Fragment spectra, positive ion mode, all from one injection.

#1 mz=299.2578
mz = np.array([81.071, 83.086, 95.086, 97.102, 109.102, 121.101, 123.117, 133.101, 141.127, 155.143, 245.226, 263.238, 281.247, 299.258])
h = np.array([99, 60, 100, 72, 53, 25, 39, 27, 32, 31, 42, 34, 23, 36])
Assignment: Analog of FA 18:2; mass difference +18.0106, +H2O. That gives C18H35O3+. Most simply water added: a hydrated form, or a less dehydrated ion of the same compound, position undetermined. The scaffold is a hypothesis. Elutes at 7.7 min.
Assigned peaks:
299.258 C18H35O3+ precursor
281.247 C18H33O2+ loss of H2O
263.238 C18H31O+ loss of 2 H2O
245.226 C18H29+ loss of 3 H2O
155.143 C10H19O+
141.127 C9H17O+
133.101 C10H13+
123.117 C9H15+
121.101 C9H13+
109.102 C8H13+
97.102 C7H13+
95.086 C7H11+
83.086 C6H11+
81.071 C6H9+

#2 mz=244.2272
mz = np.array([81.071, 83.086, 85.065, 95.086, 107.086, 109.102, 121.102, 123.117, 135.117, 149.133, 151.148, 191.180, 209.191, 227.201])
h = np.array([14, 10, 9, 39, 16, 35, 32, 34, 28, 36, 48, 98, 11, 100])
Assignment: Composition C14H30NO2+; not identified further. Elutes at 7.6 min.
Assigned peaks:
227.201 C14H27O2+ loss of NH3
209.191 C14H25O+ loss of H2O + NH3
191.180 C14H23+ loss of 2 H2O + NH3
151.148 C11H19+ loss of C3H11NO2
149.133 C11H17+ loss of C3H13NO2
123.117 C9H15+
121.102 C9H13+
109.102 C8H13+
107.086 C8H11+
95.086 C7H11+
85.065 C5H9O+
83.086 C6H11+
81.071 C6H9+

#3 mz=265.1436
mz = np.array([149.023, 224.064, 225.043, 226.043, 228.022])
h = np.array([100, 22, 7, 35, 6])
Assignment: Ion C15H21O4+, likely [M+H]+ of C15H20O4; structure open. Elutes at 7.6 min.
Assigned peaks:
149.023 C8H5O3+

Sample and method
Source: Escherichia coli
Instrument: Q Exactive
Preparation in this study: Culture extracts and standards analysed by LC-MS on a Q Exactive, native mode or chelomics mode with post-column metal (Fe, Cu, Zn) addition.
Strain: Nissle
Material: culture extract
Treatment: domoic acid
Method: with iron addition
Data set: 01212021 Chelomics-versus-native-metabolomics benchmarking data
